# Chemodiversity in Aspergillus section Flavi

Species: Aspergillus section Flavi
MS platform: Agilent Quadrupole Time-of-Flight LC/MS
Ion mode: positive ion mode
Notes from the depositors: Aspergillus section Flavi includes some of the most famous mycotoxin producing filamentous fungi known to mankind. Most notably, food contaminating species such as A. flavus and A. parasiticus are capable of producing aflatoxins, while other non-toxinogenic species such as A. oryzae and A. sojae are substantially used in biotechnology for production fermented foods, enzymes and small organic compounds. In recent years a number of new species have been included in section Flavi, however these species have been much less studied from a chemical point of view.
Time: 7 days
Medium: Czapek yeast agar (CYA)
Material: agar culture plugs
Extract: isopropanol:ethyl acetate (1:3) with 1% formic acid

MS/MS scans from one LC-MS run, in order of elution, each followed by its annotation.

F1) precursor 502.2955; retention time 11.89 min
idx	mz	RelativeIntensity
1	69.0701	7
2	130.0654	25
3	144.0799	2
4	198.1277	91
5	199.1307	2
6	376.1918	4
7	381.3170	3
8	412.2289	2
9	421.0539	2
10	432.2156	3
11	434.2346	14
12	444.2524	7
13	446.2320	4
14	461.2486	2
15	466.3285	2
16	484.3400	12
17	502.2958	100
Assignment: Likely formula C32H39NO4 ([M+H]+, ion C32H40NO4+). Likely class: Naphthopyrans.
Chance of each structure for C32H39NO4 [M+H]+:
- C=CC(C)(C)c1cccc2[nH]c3c(c12)CC1CCC2(O)C4=CC(=O)C5OC4(CCC2(C)C31C)OC5(C)C, p=0.17
- beta-Aflatrem, C=CC(C)(C)c1ccc2[nH]c3c(c2c1)CC1CCC2(O)C4=CC(=O)C5OC4(CCC2(C)C31C)OC5(C)C, p=0.04
- not listed, p=0.79
Peak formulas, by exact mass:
- m/z 502.2958 C32H40NO4+ precursor
- m/z 444.2524 C29H34NO3+ (C3H6O lost)
- m/z 198.1277 C14H16N+
- m/z 130.0654 C9H8N+
- m/z 69.0701 C5H9+

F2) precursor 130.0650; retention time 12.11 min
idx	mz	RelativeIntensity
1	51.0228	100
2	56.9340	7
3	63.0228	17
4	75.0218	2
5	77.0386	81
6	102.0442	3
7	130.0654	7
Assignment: Ion formula C9H8N+; adduct and structure open.
Peak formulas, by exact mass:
- m/z 130.0654 C9H8N+ precursor
- m/z 77.0386 C6H5+ (C3H3N lost)
- m/z 63.0228 C5H3+ (C4H5N lost)
- m/z 51.0228 C4H3+ (C5H5N lost)

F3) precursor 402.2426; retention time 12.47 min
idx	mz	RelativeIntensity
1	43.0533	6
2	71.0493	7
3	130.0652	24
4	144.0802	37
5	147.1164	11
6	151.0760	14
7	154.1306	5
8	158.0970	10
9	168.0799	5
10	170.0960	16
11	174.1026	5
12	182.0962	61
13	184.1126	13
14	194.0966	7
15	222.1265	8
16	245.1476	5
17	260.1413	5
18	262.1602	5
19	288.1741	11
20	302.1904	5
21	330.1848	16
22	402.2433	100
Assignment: Ion formula C27H32NO2+; adduct and structure open. This ion alone may not settle the call.
Peak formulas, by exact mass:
- m/z 402.2433 C27H32NO2+ precursor
- m/z 330.1848 C23H24NO+ (C4H8O lost)
- m/z 302.1904 C22H24N+
- m/z 288.1741 C21H22N+
- m/z 222.1265 C16H16N+
- m/z 194.0966 C14H12N+
- m/z 184.1126 C13H14N+
- m/z 182.0962 C13H12N+
- m/z 170.0960 C12H12N+
- m/z 168.0799 C12H10N+
- m/z 158.0970 C11H12N+
- m/z 151.0760 C9H11O2+
- m/z 147.1164 C11H15+
- m/z 144.0802 C10H10N+
- m/z 130.0652 C9H8N+
- m/z 71.0493 C4H7O+
- m/z 43.0533 C3H7+

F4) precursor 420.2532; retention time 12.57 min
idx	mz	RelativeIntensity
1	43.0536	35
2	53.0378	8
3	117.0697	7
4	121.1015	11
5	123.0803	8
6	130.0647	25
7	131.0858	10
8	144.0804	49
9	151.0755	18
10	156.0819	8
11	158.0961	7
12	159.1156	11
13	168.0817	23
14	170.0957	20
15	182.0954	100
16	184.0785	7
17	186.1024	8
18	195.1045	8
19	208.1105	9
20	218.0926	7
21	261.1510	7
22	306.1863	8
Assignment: Likely formula C27H33NO3 ([M+H]+, ion C27H34NO3+).
Peak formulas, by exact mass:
- m/z 182.0954 C13H12N+
- m/z 170.0957 C12H12N+
- m/z 159.1156 C12H15+
- m/z 158.0961 C11H12N+
- m/z 151.0755 C9H11O2+
- m/z 144.0804 C10H10N+
- m/z 131.0858 C10H11+
- m/z 130.0647 C9H8N+
- m/z 123.0803 C8H11O+
- m/z 121.1015 C9H13+
- m/z 117.0697 C9H9+
- m/z 53.0378 C4H5+
- m/z 43.0536 C3H7+

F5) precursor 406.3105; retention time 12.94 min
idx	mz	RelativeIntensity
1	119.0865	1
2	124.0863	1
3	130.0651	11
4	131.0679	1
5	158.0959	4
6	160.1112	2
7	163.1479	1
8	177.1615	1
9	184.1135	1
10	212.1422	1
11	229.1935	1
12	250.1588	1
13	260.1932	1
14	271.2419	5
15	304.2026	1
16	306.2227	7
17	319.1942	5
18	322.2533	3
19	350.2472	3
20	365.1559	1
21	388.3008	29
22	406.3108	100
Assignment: Likely formula C28H39NO ([M+H]+, ion C28H40NO+).
Chance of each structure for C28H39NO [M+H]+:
- Nominine, C=C1CCC2(C)C(C)CCC(O)C2(CCC=C(C)C)C1Cc1c[nH]c2ccccc12, p=0.07
- Aflavinine, CC(C)C1=C(c2c[nH]c3ccccc23)C2C(C)CCC3(C)C(C)CCC(O)C23CC1, p=0.03
- not listed, p=0.90
Peak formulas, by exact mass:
- m/z 406.3108 C28H40NO+ precursor
- m/z 388.3008 C28H38N+ (H2O lost)
- m/z 350.2472 C24H32NO+ (C4H8 lost)
- m/z 322.2533 C23H32N+ (C5H8O lost)
- m/z 271.2419 C20H31+
- m/z 160.1112 C11H14N+
- m/z 158.0959 C11H12N+
- m/z 130.0651 C9H8N+

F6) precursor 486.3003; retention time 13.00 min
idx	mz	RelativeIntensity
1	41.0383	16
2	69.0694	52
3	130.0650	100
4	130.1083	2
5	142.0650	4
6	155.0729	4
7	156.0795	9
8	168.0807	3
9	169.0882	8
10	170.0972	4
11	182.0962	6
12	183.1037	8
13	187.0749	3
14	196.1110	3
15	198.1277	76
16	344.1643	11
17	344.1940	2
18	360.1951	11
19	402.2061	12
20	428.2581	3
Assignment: Tentative composition C32H40NO3+.
Peak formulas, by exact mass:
- m/z 402.2061 C26H28NO3+ (C6H12 lost)
- m/z 360.1951 C24H26NO2+
- m/z 344.1643 C23H22NO2+
- m/z 198.1277 C14H16N+
- m/z 182.0962 C13H12N+
- m/z 156.0795 C11H10N+
- m/z 130.0650 C9H8N+
- m/z 69.0694 C5H9+
- m/z 41.0383 C3H5+

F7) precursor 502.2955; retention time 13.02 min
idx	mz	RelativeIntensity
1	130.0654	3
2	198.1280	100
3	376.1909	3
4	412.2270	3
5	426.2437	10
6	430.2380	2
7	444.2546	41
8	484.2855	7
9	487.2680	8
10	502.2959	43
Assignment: Likely formula C32H39NO4 ([M+H]+, ion C32H40NO4+). Likely class: Naphthopyrans.
Chance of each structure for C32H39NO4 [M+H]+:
- C=CC(C)(C)c1cccc2[nH]c3c(c12)CC1CCC2(O)C4=CC(=O)C5OC4(CCC2(C)C31C)OC5(C)C, p=0.28
- beta-Aflatrem, C=CC(C)(C)c1ccc2[nH]c3c(c2c1)CC1CCC2(O)C4=CC(=O)C5OC4(CCC2(C)C31C)OC5(C)C, p=0.18
- Paspalitrem A, CC(C)=CCc1ccc2[nH]c3c(c2c1)CC1CCC2(O)C4=CC(=O)C5OC4(CCC2(C)C31C)OC5(C)C, p=0.13
- not listed, p=0.41
Peak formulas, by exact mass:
- m/z 502.2959 C32H40NO4+ precursor
- m/z 484.2855 C32H38NO3+ (H2O lost)
- m/z 426.2437 C29H32NO2+ (C3H8O2 lost)
- m/z 198.1280 C14H16N+

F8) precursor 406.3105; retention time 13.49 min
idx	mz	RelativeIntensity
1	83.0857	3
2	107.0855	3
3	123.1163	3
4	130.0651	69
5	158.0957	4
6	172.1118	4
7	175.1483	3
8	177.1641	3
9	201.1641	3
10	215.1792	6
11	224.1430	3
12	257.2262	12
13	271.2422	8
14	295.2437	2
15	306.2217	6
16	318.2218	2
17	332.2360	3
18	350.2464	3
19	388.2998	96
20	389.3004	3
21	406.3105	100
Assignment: Likely formula C28H39NO ([M+H]+, ion C28H40NO+).
Chance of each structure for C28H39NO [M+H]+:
- Nominine, C=C1CCC2(C)C(C)CCC(O)C2(CCC=C(C)C)C1Cc1c[nH]c2ccccc12, p=0.33
- Thiersindole B, CC(C)=C1CCC2(C)C(O)CCC3C(C)(Cc4c[nH]c5ccccc45)C(C)CCC132, p=0.04
- C=C1CCC2C(C)(CCC=C(C)C)C(O)CCC2(C)C1Cc1cc2ccccc2[nH]1, p=0.04
- CC(C)=CC1CC23C(CCC(C)C2(C)CCC(C)C3Cc2c[nH]c3ccccc23)O1 (in silico), p=0.03
- not listed, p=0.56
Peak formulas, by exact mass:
- m/z 406.3105 C28H40NO+ precursor
- m/z 388.2998 C28H38N+ (H2O lost)
- m/z 306.2217 C22H28N+
- m/z 271.2422 C20H31+
- m/z 257.2262 C19H29+
- m/z 215.1792 C16H23+
- m/z 158.0957 C11H12N+
- m/z 130.0651 C9H8N+

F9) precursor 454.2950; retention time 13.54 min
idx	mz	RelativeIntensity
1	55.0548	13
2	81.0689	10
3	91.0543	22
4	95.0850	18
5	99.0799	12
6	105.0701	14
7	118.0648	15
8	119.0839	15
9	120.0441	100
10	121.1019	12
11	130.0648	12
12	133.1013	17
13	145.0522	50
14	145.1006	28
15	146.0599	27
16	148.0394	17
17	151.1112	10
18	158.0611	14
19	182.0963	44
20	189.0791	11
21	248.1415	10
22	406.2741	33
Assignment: Ion formula C28H40NO4+; adduct and structure open.
Chance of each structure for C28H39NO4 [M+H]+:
- CC(C)(O)C1CC(O)C2(CO)C(CCC3(C)C2CCC2Cc4c([nH]c5ccccc45)C23C)O1, p=0.11
- not listed, p=0.89
Peak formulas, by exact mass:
- m/z 406.2741 C27H36NO2+ (CH4O2 lost)
- m/z 182.0963 C13H12N+
- m/z 151.1112 C10H15O+
- m/z 148.0394 C8H6NO2+
- m/z 146.0599 C9H8NO+
- m/z 145.1006 C11H13+
- m/z 145.0522 C9H7NO+•
- m/z 133.1013 C10H13+
- m/z 130.0648 C9H8N+
- m/z 121.1019 C9H13+
- m/z 120.0441 C7H6NO+
- m/z 118.0648 C8H8N+
- m/z 105.0701 C8H9+
- m/z 99.0799 C6H11O+
- m/z 95.0850 C7H11+
- m/z 91.0543 C7H7+
- m/z 81.0689 C6H9+
- m/z 55.0548 C4H7+

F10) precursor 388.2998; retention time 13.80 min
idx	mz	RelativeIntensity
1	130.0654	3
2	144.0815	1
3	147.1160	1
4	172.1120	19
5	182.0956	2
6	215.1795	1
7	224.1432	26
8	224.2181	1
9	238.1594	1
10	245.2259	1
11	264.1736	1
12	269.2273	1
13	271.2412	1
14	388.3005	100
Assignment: Ion formula C28H38N+; adduct and structure open.
Peak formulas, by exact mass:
- m/z 388.3005 C28H38N+ precursor
- m/z 264.1736 C19H22N+
- m/z 224.1432 C16H18N+
- m/z 215.1795 C16H23+
- m/z 182.0956 C13H12N+
- m/z 172.1120 C12H14N+
- m/z 130.0654 C9H8N+

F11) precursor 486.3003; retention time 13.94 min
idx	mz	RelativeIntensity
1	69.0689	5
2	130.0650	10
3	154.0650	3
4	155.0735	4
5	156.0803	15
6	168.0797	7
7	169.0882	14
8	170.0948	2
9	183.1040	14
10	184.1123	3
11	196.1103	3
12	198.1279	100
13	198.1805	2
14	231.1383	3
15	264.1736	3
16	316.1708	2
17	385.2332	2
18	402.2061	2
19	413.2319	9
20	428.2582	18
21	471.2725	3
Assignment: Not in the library, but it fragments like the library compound (C=CC(C)(C)c1cccc2[nH]c3c(c12)CC1CCC2(O)C4=CC(=O)C5OC4(CCC2(C)C31C)OC5(C)C) offset by -15.9949 = -O. 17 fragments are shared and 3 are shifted. Likely C32H39NO3, observed as [M+H]+. Reads as one oxygen fewer (a deoxy form). The link is tentative.
Peak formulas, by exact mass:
- m/z 428.2582 C29H34NO2+ (C3H6O lost)
- m/z 402.2061 C26H28NO3+ (C6H12 lost)
- m/z 198.1279 C14H16N+
- m/z 184.1123 C13H14N+
- m/z 183.1040 C13H13N+•
- m/z 169.0882 C12H11N+•
- m/z 168.0797 C12H10N+
- m/z 156.0803 C11H10N+
- m/z 154.0650 C11H8N+
- m/z 130.0650 C9H8N+
- m/z 69.0689 C5H9+

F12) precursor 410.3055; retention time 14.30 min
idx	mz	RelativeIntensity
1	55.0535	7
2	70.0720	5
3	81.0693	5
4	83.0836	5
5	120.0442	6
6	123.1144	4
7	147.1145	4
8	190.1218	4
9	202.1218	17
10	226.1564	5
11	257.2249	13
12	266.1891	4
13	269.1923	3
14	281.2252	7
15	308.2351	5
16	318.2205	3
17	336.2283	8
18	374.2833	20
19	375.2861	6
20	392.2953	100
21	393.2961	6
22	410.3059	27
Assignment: Ion formula C27H40NO2+; adduct and structure open.
Peak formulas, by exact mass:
- m/z 410.3059 C27H40NO2+ precursor
- m/z 392.2953 C27H38NO+ (H2O lost)
- m/z 374.2833 C27H36N+ (2 H2O lost)
- m/z 281.2252 C21H29+
- m/z 266.1891 C19H24N+
- m/z 257.2249 C19H29+
- m/z 202.1218 C13H16NO+
- m/z 190.1218 C12H16NO+
- m/z 120.0442 C7H6NO+
- m/z 81.0693 C6H9+
- m/z 55.0535 C4H7+

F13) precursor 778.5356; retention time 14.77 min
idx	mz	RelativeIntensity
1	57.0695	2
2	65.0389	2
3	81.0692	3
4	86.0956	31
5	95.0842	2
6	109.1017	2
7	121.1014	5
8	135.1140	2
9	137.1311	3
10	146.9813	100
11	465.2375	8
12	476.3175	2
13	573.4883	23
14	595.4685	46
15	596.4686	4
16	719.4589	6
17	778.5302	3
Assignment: Likely formula C42H78NO8P ([M+Na]+, ion C42H78NNaO8P+). Likely class: Glycerophospholipids.
Peak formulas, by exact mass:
- m/z 778.5302 C42H78NNaO8P+ precursor
- m/z 719.4589 C39H69NaO8P+ (C3H9N lost)
- m/z 573.4883 C37H65O4+
- m/z 465.2375 C23H39NaO6P+
- m/z 146.9813 C2H5NaO4P+
- m/z 121.1014 C9H13+
- m/z 86.0956 C5H12N+

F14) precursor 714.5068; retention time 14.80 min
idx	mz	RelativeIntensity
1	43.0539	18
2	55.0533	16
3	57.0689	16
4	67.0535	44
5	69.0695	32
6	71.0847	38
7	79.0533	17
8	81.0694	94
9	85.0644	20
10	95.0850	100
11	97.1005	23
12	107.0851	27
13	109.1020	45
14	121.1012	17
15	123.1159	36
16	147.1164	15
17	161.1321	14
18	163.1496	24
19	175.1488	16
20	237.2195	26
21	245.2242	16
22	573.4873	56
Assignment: Level 3: PE 34:3 | C39H72NO8P | [M+H]+.
Peak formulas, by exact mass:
- m/z 573.4873 C37H65O4+
- m/z 161.1321 C12H17+
- m/z 147.1164 C11H15+
- m/z 123.1159 C9H15+
- m/z 121.1012 C9H13+
- m/z 109.1020 C8H13+
- m/z 107.0851 C8H11+
- m/z 97.1005 C7H13+
- m/z 95.0850 C7H11+
- m/z 85.0644 C5H9O+
- m/z 81.0694 C6H9+
- m/z 79.0533 C6H7+
- m/z 71.0847 C5H11+
- m/z 69.0695 C5H9+
- m/z 67.0535 C5H7+
- m/z 57.0689 C4H9+
- m/z 55.0533 C4H7+
- m/z 43.0539 C3H7+

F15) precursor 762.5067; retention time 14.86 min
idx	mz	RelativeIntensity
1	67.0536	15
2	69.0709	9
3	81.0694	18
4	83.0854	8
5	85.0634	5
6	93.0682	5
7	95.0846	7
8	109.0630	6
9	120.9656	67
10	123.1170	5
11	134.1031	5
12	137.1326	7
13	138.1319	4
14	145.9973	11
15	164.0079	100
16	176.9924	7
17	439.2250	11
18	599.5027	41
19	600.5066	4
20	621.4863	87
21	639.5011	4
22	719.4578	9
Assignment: Likely formula C41H74NO8P ([M+Na]+, ion C41H74NNaO8P+). Likely class: Glycerophospholipids.
Peak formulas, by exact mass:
- m/z 719.4578 C39H69NaO8P+ (C2H5N lost)
- m/z 599.5027 C39H67O4+
- m/z 439.2250 C23H36O6P+
- m/z 176.9924 C3H7NaO5P+
- m/z 164.0079 C2H8NNaO4P+
- m/z 145.9973 C2H6NNaO3P+
- m/z 137.1326 C10H17+
- m/z 123.1170 C9H15+
- m/z 109.0630 C5H10NaO+
- m/z 95.0846 C7H11+
- m/z 83.0854 C6H11+
- m/z 81.0694 C6H9+
- m/z 67.0536 C5H7+

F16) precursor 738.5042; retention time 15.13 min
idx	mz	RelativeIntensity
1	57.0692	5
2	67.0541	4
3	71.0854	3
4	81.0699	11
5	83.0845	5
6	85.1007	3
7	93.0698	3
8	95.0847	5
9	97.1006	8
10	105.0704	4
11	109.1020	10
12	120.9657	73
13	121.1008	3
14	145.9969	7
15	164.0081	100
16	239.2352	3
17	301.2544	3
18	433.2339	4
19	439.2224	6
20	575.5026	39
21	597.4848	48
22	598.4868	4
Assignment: Likely formula C39H74NO8P ([M+Na]+, ion C39H74NNaO8P+). Likely class: Glycerophospholipids.
Peak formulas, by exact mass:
- m/z 575.5026 C37H67O4+
- m/z 439.2224 C21H37NaO6P+
- m/z 164.0081 C2H8NNaO4P+
- m/z 145.9969 C2H6NNaO3P+
- m/z 97.1006 C7H13+
- m/z 95.0847 C7H11+
- m/z 83.0845 C6H11+
- m/z 81.0699 C6H9+
- m/z 67.0541 C5H7+
- m/z 57.0692 C4H9+

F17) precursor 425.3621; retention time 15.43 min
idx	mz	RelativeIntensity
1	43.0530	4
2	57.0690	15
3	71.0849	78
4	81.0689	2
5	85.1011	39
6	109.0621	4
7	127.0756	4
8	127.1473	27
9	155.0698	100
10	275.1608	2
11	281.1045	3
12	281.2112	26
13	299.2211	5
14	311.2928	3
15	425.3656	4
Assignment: Level 2: DINCH | C26H48O4 | [M+H]+ | CC(C)CCCCCCOC(=O)C1CCCCC1C(=O)OCCCCCCC(C)C.
Peak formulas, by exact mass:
- m/z 425.3656 C26H49O4+ precursor
- m/z 281.2112 C17H29O3+ (piece *C(=O)C1CCCCC1C(=O)OCCCCCCC(C)C)
- m/z 155.0698 C8H11O3+
- m/z 127.1473 C9H19+ (piece *CCCCCCC(C)C)
- m/z 127.0756 C7H11O2+
- m/z 85.1011 C6H13+ (piece *CCCC(C)C)
- m/z 81.0689 C6H9+
- m/z 71.0849 C5H11+ (piece *CCC(C)C)
- m/z 57.0690 C4H9+ (piece *CC(C)C)

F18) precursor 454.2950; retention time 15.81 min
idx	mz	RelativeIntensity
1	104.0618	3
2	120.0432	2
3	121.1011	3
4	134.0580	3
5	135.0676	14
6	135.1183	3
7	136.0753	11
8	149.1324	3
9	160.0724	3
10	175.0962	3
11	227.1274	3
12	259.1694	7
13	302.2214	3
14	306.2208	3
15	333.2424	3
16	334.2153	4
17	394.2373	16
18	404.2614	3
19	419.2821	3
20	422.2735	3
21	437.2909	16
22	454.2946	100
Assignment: Tentative composition C28H40NO4+.
Peak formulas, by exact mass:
- m/z 454.2946 C28H40NO4+ precursor
- m/z 437.2909 C28H39NO3+•
- m/z 419.2821 C28H37NO2+•
- m/z 394.2373 C25H32NO3+ (C3H8O lost)
- m/z 334.2153 C23H28NO+
- m/z 333.2424 C21H33O3+
- m/z 306.2208 C22H28N+
- m/z 259.1694 C17H23O2+
- m/z 227.1274 C12H19O4+
- m/z 175.0962 C8H15O4+
- m/z 149.1324 C11H17+
- m/z 136.0753 C8H10NO+
- m/z 135.0676 C8H9NO+•
- m/z 121.1011 C9H13+
- m/z 120.0432 C7H6NO+
- m/z 104.0618 C8H8+•

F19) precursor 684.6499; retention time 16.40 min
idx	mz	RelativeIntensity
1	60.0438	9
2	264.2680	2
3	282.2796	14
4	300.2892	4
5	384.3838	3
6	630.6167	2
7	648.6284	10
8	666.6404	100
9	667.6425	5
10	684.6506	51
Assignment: Ion formula C42H86NO5+; adduct and structure open. Likely class: Sphingolipids.
Peak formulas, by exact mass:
- m/z 684.6506 C42H86NO5+ precursor
- m/z 666.6404 C42H84NO4+ (H2O lost)
- m/z 648.6284 C42H82NO3+ (2 H2O lost)
- m/z 300.2892 C18H38NO2+
- m/z 282.2796 C18H36NO+
- m/z 60.0438 C2H6NO+

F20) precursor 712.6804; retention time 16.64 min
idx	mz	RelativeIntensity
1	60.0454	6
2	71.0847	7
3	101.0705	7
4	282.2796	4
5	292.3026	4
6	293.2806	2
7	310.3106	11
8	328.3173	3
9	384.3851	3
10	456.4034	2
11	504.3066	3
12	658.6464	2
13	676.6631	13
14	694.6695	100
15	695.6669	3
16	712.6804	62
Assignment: Likely formula C44H89NO5 ([M+H]+, ion C44H90NO5+).
Peak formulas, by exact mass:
- m/z 712.6804 C44H90NO5+ precursor
- m/z 694.6695 C44H88NO4+ (H2O lost)
- m/z 310.3106 C20H40NO+
- m/z 71.0847 C5H11+
